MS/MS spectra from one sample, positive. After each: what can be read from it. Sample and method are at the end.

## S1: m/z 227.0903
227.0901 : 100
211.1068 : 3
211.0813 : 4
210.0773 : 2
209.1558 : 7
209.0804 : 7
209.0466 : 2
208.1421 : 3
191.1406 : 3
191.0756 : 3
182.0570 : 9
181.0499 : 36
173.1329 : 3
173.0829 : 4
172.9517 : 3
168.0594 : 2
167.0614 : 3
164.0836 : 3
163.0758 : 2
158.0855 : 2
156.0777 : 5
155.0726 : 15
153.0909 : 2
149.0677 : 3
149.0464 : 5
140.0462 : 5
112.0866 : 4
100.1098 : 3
Likely formula C11H14O5 ([M+H]+, ion C11H15O5+). Confidence 0.90. It comes off at 144 s.
Possible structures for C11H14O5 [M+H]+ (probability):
- COc1cc(C(=O)CCO)cc(OC)c1O 32%
- 3-hydroxy-1-(2-hydroxy-4,5-dimethoxyphenyl)propan-1-one, COc1cc(O)c(C(=O)CCO)cc1OC 15%
- 3-hydroxy-1-(3-hydroxy-4,5-dimethoxyphenyl)propan-1-one, COc1cc(C(=O)CCO)cc(O)c1OC 6%
- 3-hydroxy-1-(2-hydroxy-4,6-dimethoxyphenyl)propan-1-one, COc1cc(O)c(C(=O)CCO)c(OC)c1 3%
- something else 44%
Peaks:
- 227.0901 precursor
- 209.0804 C11H13O4+
- 181.0499 C9H9O4+
- 163.0758 C10H11O2+
- 153.0909 C9H13O2+

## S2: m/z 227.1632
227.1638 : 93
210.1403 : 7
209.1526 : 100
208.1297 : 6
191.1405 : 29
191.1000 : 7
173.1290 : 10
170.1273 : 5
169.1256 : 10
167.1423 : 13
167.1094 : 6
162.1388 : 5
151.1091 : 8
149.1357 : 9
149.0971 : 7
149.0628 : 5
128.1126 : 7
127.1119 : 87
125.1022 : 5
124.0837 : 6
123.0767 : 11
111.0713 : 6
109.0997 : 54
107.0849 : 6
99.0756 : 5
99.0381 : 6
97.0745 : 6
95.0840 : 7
Likely formula C13H22O3 ([M+H]+, ion C13H23O3+). Confidence 0.92. It comes off at 177 s.
Peaks:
- 227.1638 precursor
- 209.1526 C13H21O2+
- 167.1423 C11H19O+
- 149.0971 C10H13O+
- 127.1119 C8H15O+
- 109.0997 C8H13+
- 107.0849 C8H11+
- 95.0840 C7H11+

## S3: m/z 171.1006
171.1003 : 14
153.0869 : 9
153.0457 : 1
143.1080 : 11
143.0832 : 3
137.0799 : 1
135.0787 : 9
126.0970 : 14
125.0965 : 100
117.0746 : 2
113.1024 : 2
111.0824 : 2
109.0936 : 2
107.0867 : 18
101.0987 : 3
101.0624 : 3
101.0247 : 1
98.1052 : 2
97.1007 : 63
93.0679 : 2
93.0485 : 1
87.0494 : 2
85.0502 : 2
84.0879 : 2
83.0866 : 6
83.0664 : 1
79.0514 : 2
The ion is C9H15O3+. Confidence 0.98. It comes off at 187 s.
Peaks:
- 171.1003 precursor
- 143.1080 C8H15O2+
- 125.0965 C8H13O+
- 107.0867 C8H11+
- 97.1007 C7H13+
- 83.0866 C6H11+

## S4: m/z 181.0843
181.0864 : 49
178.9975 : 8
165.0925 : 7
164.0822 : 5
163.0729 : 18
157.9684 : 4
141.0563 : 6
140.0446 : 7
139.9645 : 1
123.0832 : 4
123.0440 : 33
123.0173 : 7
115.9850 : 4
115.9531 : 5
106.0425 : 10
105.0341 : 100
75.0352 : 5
Likely formula C10H12O3 ([M+H]+, ion C10H13O3+). Confidence 0.95. It comes off at 207 s.
Possible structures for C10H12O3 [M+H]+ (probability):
- 2-hydroxypropyl benzoate, CC(O)COC(=O)c1ccccc1 11%
- 3-hydroxypropyl benzoate, O=C(OCCCO)c1ccccc1 7%
- something else 82%
Peaks:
- 181.0864 precursor
- 141.0563 C7H9O3+
- 123.0440 C7H7O2+
- 105.0341 C7H5O+

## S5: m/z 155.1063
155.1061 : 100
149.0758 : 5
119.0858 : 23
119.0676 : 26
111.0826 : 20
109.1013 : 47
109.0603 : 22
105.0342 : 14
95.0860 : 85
Likely formula C9H14O2 ([M+H]+, ion C9H15O2+). Confidence 0.96. It comes off at 226 s.
Possible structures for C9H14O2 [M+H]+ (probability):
- Octahydrocoumarin, trans-(-)-, O=C1CCC2CCCCC2O1 32%
- 1,4-dimethyl-2-oxabicyclo[2.2.2]octan-3-one, CC12CCC(C)(CC1)C(=O)O2 6%
- 8,8-dimethyl-2-oxabicyclo[3.2.1]octan-3-one, CC1(C)C2CCC1OC(=O)C2 3%
- something else 59%
Peaks:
- 155.1061 precursor
- 119.0858 C9H11+
- 109.1013 C8H13+
- 95.0860 C7H11+

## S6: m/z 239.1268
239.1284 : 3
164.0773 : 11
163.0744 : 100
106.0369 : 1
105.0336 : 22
Likely formula C13H18O4 ([M+H]+, ion C13H19O4+). Confidence 1.00. It comes off at 238 s.
Possible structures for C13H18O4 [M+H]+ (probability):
- 1-(2-hydroxypropoxy)propan-2-yl benzoate, CC(O)COCC(C)OC(=O)c1ccccc1 30%
- 3-(3-hydroxypropoxy)propyl benzoate, O=C(OCCCOCCCO)c1ccccc1 12%
- 2-(2-hydroxypropoxy)propyl benzoate, CC(O)COC(C)COC(=O)c1ccccc1 6%
- 1-(1-hydroxypropan-2-yloxy)propan-2-yl benzoate, CC(CO)OCC(C)OC(=O)c1ccccc1 6%
- 2-(1-hydroxypropan-2-yloxy)propyl benzoate, CC(CO)OC(C)COC(=O)c1ccccc1 3%
- something else 43%
Peaks:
- 239.1284 precursor
- 163.0744 C10H11O2+
- 105.0336 C7H5O+

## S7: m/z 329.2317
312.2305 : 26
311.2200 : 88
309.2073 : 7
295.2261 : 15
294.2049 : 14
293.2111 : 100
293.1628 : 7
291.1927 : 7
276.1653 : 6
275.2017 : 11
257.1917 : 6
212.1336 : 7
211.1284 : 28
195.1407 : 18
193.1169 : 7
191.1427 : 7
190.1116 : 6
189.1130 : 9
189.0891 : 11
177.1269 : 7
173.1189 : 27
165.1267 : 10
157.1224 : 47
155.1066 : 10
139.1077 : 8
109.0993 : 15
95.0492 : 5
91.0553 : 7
Likely formula C18H32O5 ([M+H]+, ion C18H33O5+). Confidence 0.80. It comes off at 265 s.
Peaks:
- 311.2200 C18H31O4+
- 293.2111 C18H29O3+
- 275.2017 C18H27O2+
- 257.1917 C18H25O+
- 189.1130 C9H17O4+
- 177.1269 C12H17O+
- 173.1189 C9H17O3+
- 165.1267 C11H17O+
- 157.1224 C9H17O2+
- 155.1066 C9H15O2+
- 95.0492 C6H7O+
- 91.0553 C7H7+

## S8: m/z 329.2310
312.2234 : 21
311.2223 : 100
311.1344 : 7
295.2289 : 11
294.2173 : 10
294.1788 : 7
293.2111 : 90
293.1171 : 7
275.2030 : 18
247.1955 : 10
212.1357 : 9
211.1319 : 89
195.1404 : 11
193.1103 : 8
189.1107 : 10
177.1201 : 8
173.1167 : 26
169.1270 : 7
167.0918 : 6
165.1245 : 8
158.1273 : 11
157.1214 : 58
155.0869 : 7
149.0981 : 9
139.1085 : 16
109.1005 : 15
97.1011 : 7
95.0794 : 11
Likely formula C18H32O5 ([M+H]+, ion C18H33O5+). Confidence 0.80. It comes off at 267 s.
Peaks:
- 311.2223 C18H31O4+
- 293.2111 C18H29O3+
- 275.2030 C18H27O2+
- 211.1319 C12H19O3+
- 189.1107 C9H17O4+
- 173.1167 C9H17O3+
- 167.0918 C6H15O5+
- 157.1214 C9H17O2+
- 155.0869 C12H11+
- 109.1005 C8H13+
- 97.1011 C7H13+

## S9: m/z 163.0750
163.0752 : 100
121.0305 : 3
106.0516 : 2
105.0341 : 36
The ion is C10H11O2+. Possibly formed in the source. Confidence 0.95. It comes off at 278 s.
Peaks:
- 163.0752 precursor
- 105.0341 C7H5O+

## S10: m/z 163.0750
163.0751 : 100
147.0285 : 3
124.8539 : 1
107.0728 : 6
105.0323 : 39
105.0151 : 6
The ion is C10H11O2+. Possibly formed in the source. Confidence 0.99. It comes off at 283 s.
Peaks:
- 163.0751 precursor
- 105.0323 C7H5O+

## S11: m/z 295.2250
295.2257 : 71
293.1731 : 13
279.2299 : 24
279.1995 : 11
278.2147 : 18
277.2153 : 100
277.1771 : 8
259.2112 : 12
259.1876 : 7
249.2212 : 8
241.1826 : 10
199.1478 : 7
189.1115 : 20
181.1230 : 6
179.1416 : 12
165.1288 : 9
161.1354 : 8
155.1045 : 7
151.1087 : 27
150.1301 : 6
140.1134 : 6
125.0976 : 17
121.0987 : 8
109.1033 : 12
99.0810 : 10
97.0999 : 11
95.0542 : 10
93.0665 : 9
The ion is C18H31O3+. Confidence 0.97. It comes off at 314 s.
Peaks:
- 295.2257 precursor
- 277.2153 C18H29O2+
- 249.2212 C17H29O+
- 241.1826 C14H25O3+
- 199.1478 C15H19+
- 181.1230 C11H17O2+
- 179.1416 C12H19O+
- 165.1288 C11H17O+
- 125.0976 C8H13O+
- 99.0810 C6H11O+
- 97.0999 C7H13+

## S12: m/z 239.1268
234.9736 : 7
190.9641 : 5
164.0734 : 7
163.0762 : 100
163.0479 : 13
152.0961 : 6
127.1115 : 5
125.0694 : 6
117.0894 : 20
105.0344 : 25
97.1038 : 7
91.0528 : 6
Likely formula C13H18O4 ([M+H]+, ion C13H19O4+). Confidence 0.96. It comes off at 356 s.
Possible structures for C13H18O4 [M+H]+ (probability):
- 1-(2-hydroxypropoxy)propan-2-yl benzoate, CC(O)COCC(C)OC(=O)c1ccccc1 30%
- 3-(3-hydroxypropoxy)propyl benzoate, O=C(OCCCOCCCO)c1ccccc1 12%
- 2-(2-hydroxypropoxy)propyl benzoate, CC(O)COC(C)COC(=O)c1ccccc1 6%
- 1-(1-hydroxypropan-2-yloxy)propan-2-yl benzoate, CC(CO)OCC(C)OC(=O)c1ccccc1 6%
- 2-(1-hydroxypropan-2-yloxy)propyl benzoate, CC(CO)OC(C)COC(=O)c1ccccc1 3%
- something else 43%
Peaks:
- 163.0762 C10H11O2+
- 127.1115 C8H15O+
- 117.0894 C6H13O2+
- 105.0344 C7H5O+
- 91.0528 C7H7+

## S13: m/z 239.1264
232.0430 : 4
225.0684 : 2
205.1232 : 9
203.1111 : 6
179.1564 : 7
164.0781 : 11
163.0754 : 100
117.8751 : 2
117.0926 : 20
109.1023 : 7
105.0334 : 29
Likely formula C13H18O4 ([M+H]+, ion C13H19O4+). Confidence 0.97. It comes off at 359 s.
Possible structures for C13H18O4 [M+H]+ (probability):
- 1-(2-hydroxypropoxy)propan-2-yl benzoate, CC(O)COCC(C)OC(=O)c1ccccc1 30%
- 3-(3-hydroxypropoxy)propyl benzoate, O=C(OCCCOCCCO)c1ccccc1 12%
- 2-(2-hydroxypropoxy)propyl benzoate, CC(O)COC(C)COC(=O)c1ccccc1 6%
- 1-(1-hydroxypropan-2-yloxy)propan-2-yl benzoate, CC(CO)OCC(C)OC(=O)c1ccccc1 6%
- 2-(1-hydroxypropan-2-yloxy)propyl benzoate, CC(CO)OC(C)COC(=O)c1ccccc1 3%
- something else 43%
Peaks:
- 163.0754 C10H11O2+
- 117.0926 C6H13O2+
- 109.1023 C8H13+
- 105.0334 C7H5O+

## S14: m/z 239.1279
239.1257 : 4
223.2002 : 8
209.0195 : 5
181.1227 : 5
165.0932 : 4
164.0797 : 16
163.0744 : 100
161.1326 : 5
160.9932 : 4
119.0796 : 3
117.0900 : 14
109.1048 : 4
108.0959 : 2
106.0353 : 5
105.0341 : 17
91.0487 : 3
Likely formula C13H18O4 ([M+H]+, ion C13H19O4+). Confidence 0.97. It comes off at 362 s.
Possible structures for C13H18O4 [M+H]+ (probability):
- 1-(2-hydroxypropoxy)propan-2-yl benzoate, CC(O)COCC(C)OC(=O)c1ccccc1 30%
- 3-(3-hydroxypropoxy)propyl benzoate, O=C(OCCCOCCCO)c1ccccc1 12%
- 2-(2-hydroxypropoxy)propyl benzoate, CC(O)COC(C)COC(=O)c1ccccc1 6%
- 1-(1-hydroxypropan-2-yloxy)propan-2-yl benzoate, CC(CO)OCC(C)OC(=O)c1ccccc1 6%
- 2-(1-hydroxypropan-2-yloxy)propyl benzoate, CC(CO)OC(C)COC(=O)c1ccccc1 3%
- something else 43%
Peaks:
- 239.1257 precursor
- 181.1227 C11H17O2+
- 163.0744 C10H11O2+
- 161.1326 C12H17+
- 117.0900 C6H13O2+
- 105.0341 C7H5O+

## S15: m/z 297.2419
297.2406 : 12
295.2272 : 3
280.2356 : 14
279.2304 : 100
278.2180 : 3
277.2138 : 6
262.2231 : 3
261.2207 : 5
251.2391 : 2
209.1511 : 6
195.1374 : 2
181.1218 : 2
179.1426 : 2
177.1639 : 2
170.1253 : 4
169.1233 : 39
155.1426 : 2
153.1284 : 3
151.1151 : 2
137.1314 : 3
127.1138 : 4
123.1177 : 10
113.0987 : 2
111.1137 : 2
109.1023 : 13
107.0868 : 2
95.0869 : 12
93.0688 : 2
The ion is C18H33O3+. Confidence 1.00. It comes off at 380 s.
Peaks:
- 297.2406 precursor
- 279.2304 C18H31O2+
- 261.2207 C18H29O+
- 169.1233 C10H17O2+
- 123.1177 C9H15+
- 109.1023 C8H13+
- 95.0869 C7H11+

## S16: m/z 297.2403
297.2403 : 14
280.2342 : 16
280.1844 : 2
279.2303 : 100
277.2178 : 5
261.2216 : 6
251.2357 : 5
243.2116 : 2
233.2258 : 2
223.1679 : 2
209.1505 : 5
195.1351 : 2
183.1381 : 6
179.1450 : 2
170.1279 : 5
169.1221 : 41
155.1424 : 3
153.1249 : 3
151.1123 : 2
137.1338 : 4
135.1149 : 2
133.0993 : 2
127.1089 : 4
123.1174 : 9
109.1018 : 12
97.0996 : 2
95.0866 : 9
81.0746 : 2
The ion is C18H33O3+. Confidence 1.00. It comes off at 381 s.
Peaks:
- 297.2403 precursor
- 279.2303 C18H31O2+
- 261.2216 C18H29O+
- 251.2357 C17H31O+
- 183.1381 C11H19O2+
- 169.1221 C10H17O2+
- 137.1338 C10H17+
- 123.1174 C9H15+
- 109.1018 C8H13+
- 95.0866 C7H11+

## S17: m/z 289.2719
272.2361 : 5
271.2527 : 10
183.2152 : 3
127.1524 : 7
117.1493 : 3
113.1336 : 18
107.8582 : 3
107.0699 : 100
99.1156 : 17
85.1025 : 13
Likely formula C17H36O3 ([M+H]+, ion C17H37O3+). Confidence 0.95. It comes off at 411 s.
Possible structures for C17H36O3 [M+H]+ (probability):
- 2-(2-tridecoxyethoxy)ethanol, CCCCCCCCCCCCCOCCOCCO 39%
- 2-[2-(11-methyldodecoxy)ethoxy]ethanol, CC(C)CCCCCCCCCCOCCOCCO 4%
- something else 57%
Peaks:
- 113.1336 C8H17+
- 107.0699 C4H11O3+
- 99.1156 C7H15+
- 85.1025 C6H13+

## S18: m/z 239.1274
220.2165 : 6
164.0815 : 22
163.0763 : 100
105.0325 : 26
Likely formula C13H18O4 ([M+H]+, ion C13H19O4+). Confidence 1.00. It comes off at 427 s.
Possible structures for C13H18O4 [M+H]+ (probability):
- 1-(2-hydroxypropoxy)propan-2-yl benzoate, CC(O)COCC(C)OC(=O)c1ccccc1 30%
- 3-(3-hydroxypropoxy)propyl benzoate, O=C(OCCCOCCCO)c1ccccc1 12%
- 2-(2-hydroxypropoxy)propyl benzoate, CC(O)COC(C)COC(=O)c1ccccc1 6%
- 1-(1-hydroxypropan-2-yloxy)propan-2-yl benzoate, CC(CO)OCC(C)OC(=O)c1ccccc1 6%
- 2-(1-hydroxypropan-2-yloxy)propyl benzoate, CC(CO)OC(C)COC(=O)c1ccccc1 3%
- something else 43%
Peaks:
- 163.0763 C10H11O2+
- 105.0325 C7H5O+

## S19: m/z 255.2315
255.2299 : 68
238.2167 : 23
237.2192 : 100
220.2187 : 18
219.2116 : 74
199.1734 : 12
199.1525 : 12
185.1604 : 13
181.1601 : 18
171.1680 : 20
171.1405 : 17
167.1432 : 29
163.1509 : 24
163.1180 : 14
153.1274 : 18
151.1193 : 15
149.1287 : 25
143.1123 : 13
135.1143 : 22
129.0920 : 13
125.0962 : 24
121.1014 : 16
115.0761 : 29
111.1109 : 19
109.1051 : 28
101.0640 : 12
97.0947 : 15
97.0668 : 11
The ion is C16H31O2+. Confidence 0.99. It comes off at 428 s.
Peaks:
- 255.2299 precursor
- 237.2192 C16H29O+
- 219.2116 C16H27+
- 181.1601 C12H21O+
- 167.1432 C11H19O+
- 153.1274 C10H17O+
- 129.0920 C7H13O2+
- 125.0962 C8H13O+
- 121.1014 C9H13+
- 115.0761 C6H11O2+

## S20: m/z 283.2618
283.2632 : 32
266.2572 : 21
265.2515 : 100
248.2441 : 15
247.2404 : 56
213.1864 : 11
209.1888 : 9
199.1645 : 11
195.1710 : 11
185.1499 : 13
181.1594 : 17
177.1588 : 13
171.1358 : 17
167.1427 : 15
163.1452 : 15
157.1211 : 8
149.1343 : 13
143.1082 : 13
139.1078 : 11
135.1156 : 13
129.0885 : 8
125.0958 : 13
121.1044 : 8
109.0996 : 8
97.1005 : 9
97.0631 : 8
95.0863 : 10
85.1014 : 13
The ion is C18H35O2+. Confidence 1.00. It comes off at 464 s.
Peaks:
- 283.2632 precursor
- 265.2515 C18H33O+
- 247.2404 C18H31+
- 213.1864 C13H25O2+
- 209.1888 C14H25O+
- 181.1594 C12H21O+
- 167.1427 C11H19O+
- 157.1211 C9H17O2+
- 149.1343 C11H17+
- 143.1082 C8H15O2+
- 135.1156 C10H15+
- 125.0958 C8H13O+
- 109.0996 C8H13+
- 97.1005 C7H13+
- 97.0631 C6H9O+
- 95.0863 C7H11+
- 85.1014 C6H13+

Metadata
Organism or sample type: Homo sapiens
Acquired on: maXis
Preparation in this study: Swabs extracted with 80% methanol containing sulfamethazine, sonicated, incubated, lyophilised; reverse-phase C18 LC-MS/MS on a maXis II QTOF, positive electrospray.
Extract: 80% methanol
Treatment: decomposition of donor body outdoors
Clinical group: deceased
Method: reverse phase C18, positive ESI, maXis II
Material: skin swab
Data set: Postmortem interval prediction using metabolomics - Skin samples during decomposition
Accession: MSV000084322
